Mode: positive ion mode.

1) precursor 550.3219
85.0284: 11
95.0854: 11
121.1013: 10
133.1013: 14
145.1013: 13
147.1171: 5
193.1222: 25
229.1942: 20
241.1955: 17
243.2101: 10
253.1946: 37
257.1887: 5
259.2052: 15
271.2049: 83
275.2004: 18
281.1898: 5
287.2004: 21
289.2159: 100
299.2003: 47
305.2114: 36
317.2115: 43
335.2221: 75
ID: Likely formula C26H44O11 ([M+NH4]+, ion C26H48NO11+). Confidence 0.98.
Chance of each structure for C26H44O11 [M+NH4]+: 10% CC1(C(O)COC2OC(CO)C(O)C(O)C2O)CCC2C3(C)CCCC(C)(C(=O)O)C3CC(O)C2(O)C1 | 90% not listed
Peaks: 299.2003: C20H27O2+ | 289.2159: C19H29O2+ | 287.2004: C19H27O2+ | 281.1898: C20H25O+ | 275.2004: C18H27O2+ | 271.2049: C19H27O+ | 259.2052: C18H27O+ | 253.1946: C19H25+ | 243.2101: C18H27+ | 241.1955: C18H25+ | 229.1942: C17H25+ | 193.1222: C12H17O2+ | 147.1171: C11H15+ | 145.1013: C11H13+ | 133.1013: C10H13+ | 121.1013: C9H13+ | 95.0854: C7H11+ | 85.0284: C4H5O2+

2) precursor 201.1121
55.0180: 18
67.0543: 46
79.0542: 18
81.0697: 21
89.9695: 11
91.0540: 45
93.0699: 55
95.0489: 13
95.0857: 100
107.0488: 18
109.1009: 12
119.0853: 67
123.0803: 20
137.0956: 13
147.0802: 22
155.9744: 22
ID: Likely formula C10H16O4 ([M+H]+, ion C10H17O4+). Confidence 0.96.
Peaks: 147.0802: C10H11O+ (3 H2O lost) | 137.0956: C9H13O+ (CH2O2 + H2O lost) | 123.0803: C8H11O+ (C2H6O3 lost) | 119.0853: C9H11+ (CH6O4 lost) | 109.1009: C8H13+ (C2H4O4 lost) | 107.0488: C7H7O+ (C3H10O3 lost) | 95.0857: C7H11+ | 95.0489: C6H7O+ | 93.0699: C7H9+ | 91.0540: C7H7+ | 81.0697: C6H9+ | 79.0542: C6H7+ | 67.0543: C5H7+ | 55.0180: C3H3O+

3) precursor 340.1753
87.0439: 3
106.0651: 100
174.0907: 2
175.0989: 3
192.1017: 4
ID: Composition C17H26NO6+; not identified further. Confidence 0.99.
Peaks: 192.1017: C11H14NO2+ | 106.0651: C7H8N+

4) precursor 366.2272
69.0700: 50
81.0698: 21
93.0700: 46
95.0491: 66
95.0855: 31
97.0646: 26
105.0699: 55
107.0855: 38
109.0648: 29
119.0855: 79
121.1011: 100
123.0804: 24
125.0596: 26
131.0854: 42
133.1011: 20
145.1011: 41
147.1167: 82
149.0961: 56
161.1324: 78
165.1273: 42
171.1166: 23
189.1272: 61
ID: Likely formula C20H28O5 ([M+NH4]+, ion C20H32NO5+). Confidence 0.96.
Peaks: 189.1272: C13H17O+ | 171.1166: C13H15+ | 165.1273: C11H17O+ | 161.1324: C12H17+ | 149.0961: C10H13O+ | 147.1167: C11H15+ | 145.1011: C11H13+ | 133.1011: C10H13+ | 131.0854: C10H11+ | 125.0596: C7H9O2+ | 123.0804: C8H11O+ | 121.1011: C9H13+ | 119.0855: C9H11+ | 109.0648: C7H9O+ | 107.0855: C8H11+ | 105.0699: C8H9+ | 97.0646: C6H9O+ | 95.0855: C7H11+ | 95.0491: C6H7O+ | 93.0700: C7H9+ | 81.0698: C6H9+ | 69.0700: C5H9+

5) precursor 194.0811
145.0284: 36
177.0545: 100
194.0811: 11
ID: Composition C10H12NO3+; not identified further. Likely class: Cinnamic acids and derivatives. Confidence 1.00.
Peaks: 194.0811: precursor | 177.0545: C10H9O3+ (NH3 lost) | 145.0284: C9H5O2+ (CH7NO lost)

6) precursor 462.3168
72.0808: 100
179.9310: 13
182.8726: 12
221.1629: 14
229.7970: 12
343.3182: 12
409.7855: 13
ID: Composition C22H44N3O7+; not identified further. This ion alone may not settle the call. Confidence 0.95.
Peaks: 72.0808: C4H10N+

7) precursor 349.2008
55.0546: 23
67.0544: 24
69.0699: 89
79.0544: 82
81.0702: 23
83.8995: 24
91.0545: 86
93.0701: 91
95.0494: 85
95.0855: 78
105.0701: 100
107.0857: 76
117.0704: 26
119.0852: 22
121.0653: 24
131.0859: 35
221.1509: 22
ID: Composition C20H29O5+; not identified further. Likely class: Prenol lipids. Confidence 0.99.
Peaks: 131.0859: C10H11+ | 121.0653: C8H9O+ | 119.0852: C9H11+ | 117.0704: C9H9+ | 107.0857: C8H11+ | 105.0701: C8H9+ | 95.0855: C7H11+ | 95.0494: C6H7O+ | 93.0701: C7H9+ | 91.0545: C7H7+ | 81.0702: C6H9+ | 79.0544: C6H7+ | 69.0699: C5H9+ | 67.0544: C5H7+ | 55.0546: C4H7+

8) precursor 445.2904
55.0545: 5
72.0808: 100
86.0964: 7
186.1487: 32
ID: Likely formula C22H40N2O7 ([M+H]+, ion C22H41N2O7+). Likely class: Peptidomimetics. Confidence 0.98.
Chance of each structure for C22H40N2O7 [M+H]+: 48% CC(C)CC(O)C(=O)NC(C(=O)OC(C(=O)NC(CC(C)C)C(=O)O)C(C)C)C(C)C | 52% not listed
Peaks: 186.1487: C10H20NO2+ | 86.0964: C5H12N+ | 72.0808: C4H10N+ | 55.0545: C4H7+

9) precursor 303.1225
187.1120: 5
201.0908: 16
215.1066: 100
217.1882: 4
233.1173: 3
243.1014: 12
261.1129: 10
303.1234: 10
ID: Composition C17H19O5+; not identified further. Confidence 1.00.
Chance of each structure for C17H20O6 [M+H-H2O]+: 21% PR toxin, CC(=O)OC1C2OC2C2=CC(=O)C3(CC2(C)C1C)OC3(C)C=O | 79% not listed
Peaks: 303.1234: precursor | 261.1129: C15H17O4+ (C2H2O lost) | 243.1014: C15H15O3+ (C2H4O2 lost) | 215.1066: C14H15O2+ (C3H4O3 lost) | 201.0908: C13H13O2+ | 187.1120: C13H15O+

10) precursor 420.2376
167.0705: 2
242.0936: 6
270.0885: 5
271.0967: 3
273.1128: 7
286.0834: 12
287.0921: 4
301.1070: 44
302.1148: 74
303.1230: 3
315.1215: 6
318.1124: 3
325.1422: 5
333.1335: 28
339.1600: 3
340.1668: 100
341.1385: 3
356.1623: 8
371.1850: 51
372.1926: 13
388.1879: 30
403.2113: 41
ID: Schisanhenol, COc1cc2c(c(O)c1OC)-c1c(cc(OC)c(OC)c1OC)CC(C)C(C)C2 or a close isomer (C23H30O6, [M+NH4]+). Likely class: Tannins. Confidence 1.00.
Chance of each structure for C23H30O6 [M+NH4]+: 47% Schisanhenol, COc1cc2c(c(O)c1OC)-c1c(cc(OC)c(OC)c1OC)CC(C)C(C)C2 | 9% Gomisin K2, (+)-, COc1cc2c(c(OC)c1OC)-c1c(cc(O)c(OC)c1OC)CC(C)C(C)C2 | 9% COc1cc2c(c(OC)c1OC)-c1c(cc(OC)c(OC)c1OC)C(C)C(C)C2 | 35% not listed
Peaks: 403.2113: C23H31O6+ (NH3 lost) | 388.1879: C22H28O6+• | 372.1926: C22H28O5+• | 371.1850: C22H27O5+ (CH7NO lost) | 340.1668: C21H24O4+• | 333.1335: C18H21O6+ (C5H13N lost) | 325.1422: C20H21O4+ (C3H13NO2 lost) | 302.1148: C17H18O5+• | 273.1128: C16H17O4+

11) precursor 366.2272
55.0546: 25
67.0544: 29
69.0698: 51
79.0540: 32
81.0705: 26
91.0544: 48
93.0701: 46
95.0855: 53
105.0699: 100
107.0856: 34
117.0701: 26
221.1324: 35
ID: Composition C20H32NO5+; not identified further. Confidence 0.96.
Peaks: 221.1324: C17H17+ | 117.0701: C9H9+ | 107.0856: C8H11+ | 105.0699: C8H9+ | 95.0855: C7H11+ | 93.0701: C7H9+ | 91.0544: C7H7+ | 81.0705: C6H9+ | 79.0540: C6H7+ | 69.0698: C5H9+ | 67.0544: C5H7+ | 55.0546: C4H7+

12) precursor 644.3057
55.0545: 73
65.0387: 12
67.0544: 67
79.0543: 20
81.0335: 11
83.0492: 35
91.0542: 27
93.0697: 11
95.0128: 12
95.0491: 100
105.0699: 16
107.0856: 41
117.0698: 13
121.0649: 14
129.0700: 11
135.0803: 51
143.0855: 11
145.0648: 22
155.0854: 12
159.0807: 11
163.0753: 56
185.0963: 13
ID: Likely formula C34H42O11 ([M+NH4]+, ion C34H46NO11+). Likely class: Prenol lipids. Confidence 1.00.
Peaks: 185.0963: C13H13O+ | 163.0753: C10H11O2+ | 159.0807: C11H11O+ | 155.0854: C12H11+ | 145.0648: C10H9O+ | 143.0855: C11H11+ | 135.0803: C9H11O+ | 129.0700: C10H9+ | 121.0649: C8H9O+ | 117.0698: C9H9+ | 107.0856: C8H11+ | 105.0699: C8H9+ | 95.0491: C6H7O+ | 95.0128: C5H3O2+ | 93.0697: C7H9+ | 91.0542: C7H7+ | 83.0492: C5H7O+ | 81.0335: C5H5O+ | 79.0543: C6H7+ | 67.0544: C5H7+ | 65.0387: C5H5+ | 55.0545: C4H7+

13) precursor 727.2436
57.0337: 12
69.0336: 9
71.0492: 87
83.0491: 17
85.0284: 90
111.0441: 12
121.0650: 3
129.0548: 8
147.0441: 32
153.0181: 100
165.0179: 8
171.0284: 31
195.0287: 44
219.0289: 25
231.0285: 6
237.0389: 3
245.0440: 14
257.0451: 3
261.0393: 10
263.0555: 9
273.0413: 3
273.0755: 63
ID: Composition C33H43O18+; not identified further. Likely class: Flavonoids. Confidence 1.00.
Peaks: 273.0755: C15H13O5+ | 263.0555: C13H11O6+ | 261.0393: C13H9O6+ | 245.0440: C13H9O5+ | 231.0285: C12H7O5+ | 219.0289: C11H7O5+ | 195.0287: C9H7O5+ | 171.0284: C7H7O5+ | 165.0179: C8H5O4+ | 153.0181: C7H5O4+ | 147.0441: C9H7O2+ | 129.0548: C6H9O3+ | 111.0441: C6H7O2+ | 85.0284: C4H5O2+ | 83.0491: C5H7O+ | 71.0492: C4H7O+ | 69.0336: C4H5O+ | 57.0337: C3H5O+

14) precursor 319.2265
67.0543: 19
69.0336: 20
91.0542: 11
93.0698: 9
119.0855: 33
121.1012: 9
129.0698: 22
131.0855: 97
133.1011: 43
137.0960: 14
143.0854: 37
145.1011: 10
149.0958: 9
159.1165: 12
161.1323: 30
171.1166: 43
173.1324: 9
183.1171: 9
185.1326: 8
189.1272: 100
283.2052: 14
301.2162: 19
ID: Composition C20H31O3+; not identified further. Confidence 1.00.
Peaks: 301.2162: C20H29O2+ (H2O lost) | 283.2052: C20H27O+ (2 H2O lost) | 189.1272: C13H17O+ | 185.1326: C14H17+ | 173.1324: C13H17+ | 171.1166: C13H15+ | 161.1323: C12H17+ | 159.1165: C12H15+ | 149.0958: C10H13O+ | 145.1011: C11H13+ | 143.0854: C11H11+ | 137.0960: C9H13O+ | 133.1011: C10H13+ | 131.0855: C10H11+ | 129.0698: C10H9+ | 121.1012: C9H13+ | 119.0855: C9H11+ | 93.0698: C7H9+ | 91.0542: C7H7+ | 69.0336: C4H5O+ | 67.0543: C5H7+
